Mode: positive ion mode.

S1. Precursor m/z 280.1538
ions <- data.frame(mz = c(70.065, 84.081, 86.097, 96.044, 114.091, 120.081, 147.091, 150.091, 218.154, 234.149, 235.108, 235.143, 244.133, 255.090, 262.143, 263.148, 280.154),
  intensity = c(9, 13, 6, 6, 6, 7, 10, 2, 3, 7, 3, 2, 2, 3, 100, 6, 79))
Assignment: Ion formula C15H22NO4+; adduct and structure open. tR 134 s.

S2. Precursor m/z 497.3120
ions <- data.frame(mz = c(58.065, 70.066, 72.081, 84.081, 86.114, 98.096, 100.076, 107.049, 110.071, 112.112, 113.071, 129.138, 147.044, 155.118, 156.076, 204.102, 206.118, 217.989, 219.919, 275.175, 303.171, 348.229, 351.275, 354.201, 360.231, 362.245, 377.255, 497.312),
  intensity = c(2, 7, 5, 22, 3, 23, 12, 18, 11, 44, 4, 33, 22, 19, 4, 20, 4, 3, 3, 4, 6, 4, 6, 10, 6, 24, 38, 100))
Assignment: Likely formula C28H40N4O4 ([M+H]+, ion C28H41N4O4+). tR 134 s.
Chance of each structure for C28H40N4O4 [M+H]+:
- 20% O=C1CC(c2ccc(O)cc2)NCCCNCCCCN(C(=O)CCc2ccc(O)cc2)CCCN1 (in silico)
- 80% other

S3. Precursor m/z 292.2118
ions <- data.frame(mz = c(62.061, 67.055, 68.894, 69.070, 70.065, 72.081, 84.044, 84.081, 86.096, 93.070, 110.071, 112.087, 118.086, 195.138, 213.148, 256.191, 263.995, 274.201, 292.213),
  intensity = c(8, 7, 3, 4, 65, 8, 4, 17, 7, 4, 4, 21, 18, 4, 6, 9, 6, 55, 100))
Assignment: Main product ions: 274.201 C14H28NO4+, 256.191 C14H26NO3+, 118.086 C5H12NO2+, 84.081 C5H10N+, 70.065 C4H8N+, 62.061 C2H8NO+. Likely formula C14H29NO5 ([M+H]+, ion C14H30NO5+). tR 140 s.

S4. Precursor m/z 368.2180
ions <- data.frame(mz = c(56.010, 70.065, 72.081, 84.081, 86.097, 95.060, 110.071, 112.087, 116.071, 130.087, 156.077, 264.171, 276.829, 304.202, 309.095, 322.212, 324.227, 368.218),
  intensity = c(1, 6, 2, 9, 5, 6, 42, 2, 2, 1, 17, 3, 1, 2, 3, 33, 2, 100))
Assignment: Likely formula C18H29N3O5 ([M+H]+, ion C18H30N3O5+). Likely class: Carboxylic acids and derivatives. tR 142 s.
Chance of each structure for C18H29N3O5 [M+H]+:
- 21% O=C(O)CCCCCCCCCCC(=O)NC(Cc1cnc[nH]1)C(=O)O (in silico)
- 79% other

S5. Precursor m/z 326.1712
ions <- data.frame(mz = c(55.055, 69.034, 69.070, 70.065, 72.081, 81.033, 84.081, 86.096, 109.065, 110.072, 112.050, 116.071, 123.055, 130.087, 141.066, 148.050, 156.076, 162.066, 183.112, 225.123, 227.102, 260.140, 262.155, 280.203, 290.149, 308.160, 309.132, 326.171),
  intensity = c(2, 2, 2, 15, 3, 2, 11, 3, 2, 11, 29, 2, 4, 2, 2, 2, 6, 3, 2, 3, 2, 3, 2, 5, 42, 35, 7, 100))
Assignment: Assigned ions: 308.160 C15H22N3O4+, 290.149 C15H20N3O3+, 112.050 C4H6N3O+, 110.072 C5H8N3+, 84.081 C5H10N+, 70.065 C4H8N+. Ion C15H24N3O5+; neutral C15H23N3O5, RDBE 6; structure open. tR 143 s.

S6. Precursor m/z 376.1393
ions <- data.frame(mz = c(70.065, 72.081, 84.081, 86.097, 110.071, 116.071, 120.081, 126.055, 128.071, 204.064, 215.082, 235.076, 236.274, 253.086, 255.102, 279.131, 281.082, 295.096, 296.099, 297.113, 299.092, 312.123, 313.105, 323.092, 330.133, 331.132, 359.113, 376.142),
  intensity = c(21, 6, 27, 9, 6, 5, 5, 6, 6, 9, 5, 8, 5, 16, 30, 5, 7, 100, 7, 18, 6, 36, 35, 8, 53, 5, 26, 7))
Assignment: Assigned ions: 330.133 C18H20NO5+, 312.123 C18H18NO4+, 295.096 C18H15O4+, 255.102 C16H15O3+. Ion formula C19H22NO7+; adduct and structure open. tR 144 s.

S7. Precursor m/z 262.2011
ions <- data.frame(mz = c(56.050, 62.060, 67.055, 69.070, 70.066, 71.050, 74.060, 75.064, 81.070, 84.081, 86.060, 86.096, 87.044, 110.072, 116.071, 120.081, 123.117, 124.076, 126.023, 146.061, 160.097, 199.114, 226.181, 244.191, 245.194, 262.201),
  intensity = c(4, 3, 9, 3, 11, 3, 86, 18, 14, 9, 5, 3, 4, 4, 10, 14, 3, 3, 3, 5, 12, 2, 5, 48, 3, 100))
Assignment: Likely formula C13H27NO4 ([M+H]+, ion C13H28NO4+). tR 146 s.

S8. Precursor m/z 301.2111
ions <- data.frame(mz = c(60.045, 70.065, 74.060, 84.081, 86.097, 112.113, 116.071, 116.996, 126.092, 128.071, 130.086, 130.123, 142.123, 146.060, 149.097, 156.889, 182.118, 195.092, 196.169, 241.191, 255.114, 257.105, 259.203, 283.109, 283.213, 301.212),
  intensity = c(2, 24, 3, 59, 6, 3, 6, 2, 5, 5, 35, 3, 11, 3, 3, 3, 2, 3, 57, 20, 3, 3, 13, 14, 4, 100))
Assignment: Main product ions: 196.169 C12H22NO+, 84.081 C5H10N+. Likely formula C15H28N2O4 ([M+H]+, ion C15H29N2O4+). Likely class: Carboxylic acids and derivatives. tR 147 s.
Chance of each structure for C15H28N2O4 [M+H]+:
- 15% CCCCCCC(=O)NCCCCC(NC(C)=O)C(=O)O (in silico)
- 3% CC(=O)CCCCCNCCCCC(NC(C)=O)C(=O)O (in silico)
- 82% other

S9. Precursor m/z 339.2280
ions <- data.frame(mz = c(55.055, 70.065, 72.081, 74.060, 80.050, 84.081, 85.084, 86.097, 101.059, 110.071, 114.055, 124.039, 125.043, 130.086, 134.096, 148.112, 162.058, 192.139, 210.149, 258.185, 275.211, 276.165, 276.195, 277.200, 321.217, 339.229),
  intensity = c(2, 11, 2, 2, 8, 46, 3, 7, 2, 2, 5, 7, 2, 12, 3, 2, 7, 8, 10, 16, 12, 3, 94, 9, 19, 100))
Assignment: Fragments: 276.195 C17H26NO2+, 84.081 C5H10N+. Tentative composition C18H31N2O4+. tR 148 s.
Chance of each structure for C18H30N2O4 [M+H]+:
- 16% NC(CCCCn1cccc1CCCCCCCC(=O)O)C(=O)O (in silico)
- 84% other

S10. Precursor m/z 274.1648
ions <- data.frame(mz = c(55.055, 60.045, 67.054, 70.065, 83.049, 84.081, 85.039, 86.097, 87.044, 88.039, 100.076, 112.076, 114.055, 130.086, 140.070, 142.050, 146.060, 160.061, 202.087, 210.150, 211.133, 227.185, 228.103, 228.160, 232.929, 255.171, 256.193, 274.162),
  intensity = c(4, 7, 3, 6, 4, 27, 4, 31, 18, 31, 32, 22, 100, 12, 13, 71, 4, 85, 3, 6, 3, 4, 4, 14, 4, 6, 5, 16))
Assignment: Likely formula C13H23NO5 ([M+H]+, ion C13H24NO5+). Likely class: Carboxylic acids and derivatives. tR 148 s.
Chance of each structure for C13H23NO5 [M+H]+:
- 21% CCCCCC(=O)CC(NCCCC(=O)O)C(=O)O (in silico)
- 79% other

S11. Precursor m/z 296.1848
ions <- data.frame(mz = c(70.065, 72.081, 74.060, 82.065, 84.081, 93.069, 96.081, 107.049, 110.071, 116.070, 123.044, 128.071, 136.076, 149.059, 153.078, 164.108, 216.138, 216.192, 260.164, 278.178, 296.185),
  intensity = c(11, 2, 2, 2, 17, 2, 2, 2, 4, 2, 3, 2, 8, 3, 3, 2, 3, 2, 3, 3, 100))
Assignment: Ion formula C16H26NO4+; adduct and structure open. tR 149 s.

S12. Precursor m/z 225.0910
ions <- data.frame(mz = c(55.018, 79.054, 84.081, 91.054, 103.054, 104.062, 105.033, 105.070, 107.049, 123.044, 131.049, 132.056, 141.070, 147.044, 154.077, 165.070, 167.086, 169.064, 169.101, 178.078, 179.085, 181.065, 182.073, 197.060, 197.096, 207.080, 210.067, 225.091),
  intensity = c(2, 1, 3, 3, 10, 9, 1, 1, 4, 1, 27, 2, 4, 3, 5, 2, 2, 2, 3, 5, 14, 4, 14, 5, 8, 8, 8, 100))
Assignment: Ion formula C15H13O2+; adduct and structure open. tR 150 s.

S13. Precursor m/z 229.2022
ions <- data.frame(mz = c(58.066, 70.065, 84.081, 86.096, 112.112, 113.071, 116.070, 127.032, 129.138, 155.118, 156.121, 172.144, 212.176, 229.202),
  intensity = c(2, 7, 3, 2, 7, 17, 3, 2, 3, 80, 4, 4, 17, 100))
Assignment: Likely formula C11H24N4O ([M+H]+, ion C11H25N4O+). tR 150 s.
Chance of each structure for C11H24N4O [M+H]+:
- 15% NCCCNCCCCN1CCCNC1=O (in silico)
- 3% N-(3-aminopropyl)-N'-(3-isocyanatopropyl)butane-1,4-diamine, NCCCNCCCCNCCCN=C=O
- 82% other

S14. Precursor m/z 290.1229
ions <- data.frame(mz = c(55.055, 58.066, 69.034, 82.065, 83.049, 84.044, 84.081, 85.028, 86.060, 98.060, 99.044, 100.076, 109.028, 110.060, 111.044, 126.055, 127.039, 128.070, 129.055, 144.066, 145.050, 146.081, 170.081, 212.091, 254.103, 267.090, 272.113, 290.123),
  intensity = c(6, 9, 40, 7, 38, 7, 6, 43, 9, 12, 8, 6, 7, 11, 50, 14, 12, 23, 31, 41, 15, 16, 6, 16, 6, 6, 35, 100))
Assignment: Ion formula C12H20NO7+; adduct and structure open. tR 151 s.

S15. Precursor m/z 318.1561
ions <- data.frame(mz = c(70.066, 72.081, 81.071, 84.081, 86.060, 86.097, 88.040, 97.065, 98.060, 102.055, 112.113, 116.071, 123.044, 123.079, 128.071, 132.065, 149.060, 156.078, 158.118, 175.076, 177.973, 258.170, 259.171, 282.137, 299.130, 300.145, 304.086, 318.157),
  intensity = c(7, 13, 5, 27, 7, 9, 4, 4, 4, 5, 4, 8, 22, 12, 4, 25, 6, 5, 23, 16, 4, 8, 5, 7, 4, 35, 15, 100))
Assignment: Tentative composition C15H20N5O3+. tR 153 s.

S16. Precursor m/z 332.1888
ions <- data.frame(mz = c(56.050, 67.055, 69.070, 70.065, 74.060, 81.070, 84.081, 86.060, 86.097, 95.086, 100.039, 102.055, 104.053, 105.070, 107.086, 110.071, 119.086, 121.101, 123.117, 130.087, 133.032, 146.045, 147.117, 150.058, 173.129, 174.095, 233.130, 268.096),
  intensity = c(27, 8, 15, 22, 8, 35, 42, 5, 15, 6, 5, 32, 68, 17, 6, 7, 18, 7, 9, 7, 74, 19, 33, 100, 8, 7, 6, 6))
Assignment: Likely formula C16H29NO4S ([M+H]+, ion C16H30NO4S+). Likely class: Carboxylic acids and derivatives. tR 153 s.

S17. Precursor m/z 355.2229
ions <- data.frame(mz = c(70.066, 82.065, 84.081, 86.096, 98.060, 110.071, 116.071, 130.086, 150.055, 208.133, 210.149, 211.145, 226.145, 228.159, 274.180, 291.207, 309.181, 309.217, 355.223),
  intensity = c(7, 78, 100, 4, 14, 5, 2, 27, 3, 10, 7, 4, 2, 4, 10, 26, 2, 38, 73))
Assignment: C18H31N2O5+ fits the precursor and fragments; [M+H]+ of C18H30N2O5. Structure not assigned. tR 155 s.

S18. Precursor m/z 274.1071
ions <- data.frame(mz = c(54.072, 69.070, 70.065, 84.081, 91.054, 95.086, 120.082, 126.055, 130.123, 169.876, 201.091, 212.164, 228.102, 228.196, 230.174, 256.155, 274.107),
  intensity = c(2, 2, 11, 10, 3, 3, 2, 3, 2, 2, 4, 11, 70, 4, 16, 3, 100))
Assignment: Peaks explained: 228.102 C14H14NO2+, 70.065 C4H8N+. Likely formula C15H15NO4 ([M+H]+, ion C15H16NO4+). tR 158 s.
Chance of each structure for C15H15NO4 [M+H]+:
- 8% 2-[(1,4-dioxonaphthalen-2-yl)amino]-3-methylbutanoic acid, CC(C)C(NC1=CC(=O)c2ccccc2C1=O)C(=O)O
- 4% Cc1cc(O)cc(=O)n1C(Cc1ccccc1)C(=O)O
- 88% other

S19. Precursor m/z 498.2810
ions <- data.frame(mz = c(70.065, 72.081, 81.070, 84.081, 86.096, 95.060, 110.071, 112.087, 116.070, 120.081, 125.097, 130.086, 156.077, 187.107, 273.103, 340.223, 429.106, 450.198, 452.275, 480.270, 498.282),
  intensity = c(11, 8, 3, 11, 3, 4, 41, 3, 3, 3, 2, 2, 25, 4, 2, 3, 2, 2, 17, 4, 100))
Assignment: Assigned ions: 452.275 C23H38N3O6+, 156.077 C6H10N3O2+, 110.071 C5H8N3+. Level 4: C24H40N3O8+. tR 159 s.

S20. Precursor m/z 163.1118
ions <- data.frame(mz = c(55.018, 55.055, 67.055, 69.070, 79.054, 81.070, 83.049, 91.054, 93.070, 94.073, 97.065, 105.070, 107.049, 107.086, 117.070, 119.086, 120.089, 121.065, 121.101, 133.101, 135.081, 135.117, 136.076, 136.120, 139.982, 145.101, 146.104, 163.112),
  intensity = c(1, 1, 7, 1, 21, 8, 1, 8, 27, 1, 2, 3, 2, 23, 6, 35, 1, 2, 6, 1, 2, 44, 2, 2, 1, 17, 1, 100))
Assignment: Level 3: related to the [M+H-H2O]+ ion of 3-(2-methylpropyl)-3a,4,5,6-tetrahydro-2-benzofuran-1(3h)-one, CC(C)CC1OC(=O)C2=CCCCC21, with -CH2 (-14.0157 Da). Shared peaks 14, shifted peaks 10. Ion formula C11H15O+. The link is tentative. tR 159 s.

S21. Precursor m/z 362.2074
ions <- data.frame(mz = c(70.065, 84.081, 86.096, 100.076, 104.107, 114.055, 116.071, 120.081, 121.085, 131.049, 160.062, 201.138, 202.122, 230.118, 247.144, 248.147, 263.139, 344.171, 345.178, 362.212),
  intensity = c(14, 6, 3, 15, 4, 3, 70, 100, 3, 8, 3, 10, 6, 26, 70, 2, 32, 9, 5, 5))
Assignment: Likely formula C19H27N3O4 ([M+H]+, ion C19H28N3O4+). Likely class: Carboxylic acids and derivatives. tR 161 s.
Chance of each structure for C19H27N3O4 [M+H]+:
- 17% NCCCCC(=O)NC(Cc1ccccc1)C(=O)N1CCCC1C(=O)O (in silico)
- 4% Val-Phe-Pro, CC(C)C(N)C(=O)NC(Cc1ccccc1)C(=O)N1CCCC1C(=O)O
- 79% other

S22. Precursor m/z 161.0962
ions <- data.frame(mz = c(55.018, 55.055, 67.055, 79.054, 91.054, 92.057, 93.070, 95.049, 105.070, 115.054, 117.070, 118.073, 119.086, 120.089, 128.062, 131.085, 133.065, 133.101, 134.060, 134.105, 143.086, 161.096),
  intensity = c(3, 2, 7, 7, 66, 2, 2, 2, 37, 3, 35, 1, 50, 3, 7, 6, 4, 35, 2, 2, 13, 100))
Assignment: Fragments: 143.086 C11H11+, 133.101 C10H13+, 119.086 C9H11+, 117.070 C9H9+, 105.070 C8H9+, 91.054 C7H7+. Ion formula C11H13O+; adduct and structure open. tR 163 s.

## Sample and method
Sample origin: Mus musculus
Acquired on: Q Exactive
Preparation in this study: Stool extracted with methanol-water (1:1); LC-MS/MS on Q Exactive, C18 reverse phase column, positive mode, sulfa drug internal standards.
Sample: latitude and longitude as deposited: 42.06 N, 87.67 W; treatment: BBS (control); time: pre sleep deprivation; sleep: ad libitum; strain: C57BL/6N; method: C18 reverse phase, positive mode, Q Exactive; extract: methanol-water (1:1); material: stool
Title: ONR Primary - Stool
Tags: sleep, GNPS, ONR, Stool, Metabolomics
Repository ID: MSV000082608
